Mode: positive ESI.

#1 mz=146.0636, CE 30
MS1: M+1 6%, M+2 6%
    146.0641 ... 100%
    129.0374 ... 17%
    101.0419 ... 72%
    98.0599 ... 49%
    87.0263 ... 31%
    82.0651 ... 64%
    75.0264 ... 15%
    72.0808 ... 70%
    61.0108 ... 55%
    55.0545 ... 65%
The ion is C6H12NOS+. Class: Sulfoxides. Estimated probability 1.00. Eluted at 783 s.
Fragment ions: 146.0641 C6H12NOS+ (precursor); 129.0374 C6H9OS+ (loss of NH3); 101.0419 C5H9S+ (loss of CH3NO); 98.0599 C5H8NO+ (loss of CH4S); 87.0263 C4H7S+ (loss of C2H5NO); 82.0651 C5H8N+ (loss of CH4OS); 75.0264 C3H7S+ (loss of C3H5NO); 72.0808 C4H10N+ (loss of C2H2OS); 61.0108 C2H5S+ (loss of C4H7NO); 55.0545 C4H7+ (loss of C2H5NOS)

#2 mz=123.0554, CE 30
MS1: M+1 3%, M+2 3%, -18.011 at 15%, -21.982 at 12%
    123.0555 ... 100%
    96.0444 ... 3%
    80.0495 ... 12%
C6H6N2O, seen as [M+H]+; assigned to Nicotinamide, NC(=O)c1cccnc1. Class: Pyridines and derivatives. Estimated probability 0.91. Eluted at 783 s.
Candidates for C6H6N2O [M+H]+, with the chance of each: Nicotinamide, NC(=O)c1cccnc1 (0.91); not listed (0.09)
Fragment ions: 123.0555 C6H7N2O+ (precursor); 96.0444 C5H6NO+ (loss of HCN); 80.0495 C5H6N+ (loss of HNCO)

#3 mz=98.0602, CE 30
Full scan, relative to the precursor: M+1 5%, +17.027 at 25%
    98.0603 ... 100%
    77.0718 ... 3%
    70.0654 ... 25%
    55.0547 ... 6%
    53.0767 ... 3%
The ion is C5H8NO+. May be an in-source fragment. Estimated probability 1.00. Eluted at 783 s.
Fragment ions: 98.0603 C5H8NO+ (precursor); 70.0654 C4H8N+ (loss of CO); 55.0547 C4H7+ (loss of HNCO)

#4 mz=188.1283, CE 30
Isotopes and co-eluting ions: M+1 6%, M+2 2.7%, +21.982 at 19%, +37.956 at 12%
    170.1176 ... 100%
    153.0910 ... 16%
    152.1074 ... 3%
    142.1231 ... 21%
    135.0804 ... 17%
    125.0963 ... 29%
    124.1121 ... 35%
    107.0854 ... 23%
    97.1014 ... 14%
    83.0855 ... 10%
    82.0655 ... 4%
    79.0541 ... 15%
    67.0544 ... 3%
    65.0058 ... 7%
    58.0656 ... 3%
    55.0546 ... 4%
Level 3: related to the [M+H]+ ion of Azelaic acid, O=C(O)CCCCCCCC(=O)O, with +HN -O (-0.9840 Da). Likely C9H17NO3, observed as [M+H]+. Treat the relationship as a lead only. Eluted at 782 s.
Fragment ions: 170.1176 C9H16NO2+ (loss of H2O); 153.0910 C9H13O2+ (loss of H2O + NH3); 152.1074 C9H14NO+ (loss of 2 H2O); 142.1231 C8H16NO+ (loss of CH2O2); 135.0804 C9H11O+ (loss of 2 H2O + NH3); 125.0963 C8H13O+ (loss of CH5NO2); 124.1121 C8H14N+ (loss of CH2O2 + H2O); 107.0854 C8H11+ (loss of CH7NO3); 97.1014 C7H13+ (loss of C2H5NO3); 83.0855 C6H11+ (loss of C3H7NO3); 82.0655 C5H8N+ (loss of C4H10O3); 79.0541 C6H7+ (loss of C3H11NO3); 67.0544 C5H7+ (loss of C4H11NO3); 55.0546 C4H7+ (loss of C5H11NO3)

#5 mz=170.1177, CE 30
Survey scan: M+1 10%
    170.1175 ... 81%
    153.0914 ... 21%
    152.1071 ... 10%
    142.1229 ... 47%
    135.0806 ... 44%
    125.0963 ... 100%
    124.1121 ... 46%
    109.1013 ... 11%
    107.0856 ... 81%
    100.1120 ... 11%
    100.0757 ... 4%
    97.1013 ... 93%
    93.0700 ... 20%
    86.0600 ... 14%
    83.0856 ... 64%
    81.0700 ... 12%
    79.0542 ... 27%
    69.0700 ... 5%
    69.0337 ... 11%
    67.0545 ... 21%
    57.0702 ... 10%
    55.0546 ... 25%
The ion is C9H16NO2+. Estimated probability 1.00. Eluted at 782 s.
Fragment ions: 170.1175 C9H16NO2+ (precursor); 153.0914 C9H13O2+ (loss of NH3); 152.1071 C9H14NO+ (loss of H2O); 142.1229 C8H16NO+ (loss of CO); 135.0806 C9H11O+ (loss of H2O + NH3); 125.0963 C8H13O+ (loss of CH3NO); 124.1121 C8H14N+ (loss of CH2O2); 109.1013 C8H13+ (loss of CH3NO2); 107.0856 C8H11+ (loss of CH5NO2); 100.1120 C6H14N+ (loss of C3H2O2); 100.0757 C5H10NO+ (loss of C4H6O); 97.1013 C7H13+ (loss of C2H3NO2); 93.0700 C7H9+ (loss of C2H7NO2); 86.0600 C4H8NO+ (loss of C5H8O); 83.0856 C6H11+ (loss of C3H5NO2); 81.0700 C6H9+ (loss of C3H7NO2); 79.0542 C6H7+ (loss of C3H9NO2); 69.0700 C5H9+ (loss of C4H7NO2); 69.0337 C4H5O+ (loss of C5H11NO); 67.0545 C5H7+ (loss of C4H9NO2); 57.0702 C4H9+ (loss of C5H7NO2); 55.0546 C4H7+ (loss of C5H9NO2)

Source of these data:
Species: Arabidopsis thaliana
Acquired on: Thermo Q Exactive HF hybrid Orbitrap
Material: plant tissue
Method: HILIC amide, positive mode
Project: Arabidopsis Nit1 knockout metabolomics
Accession: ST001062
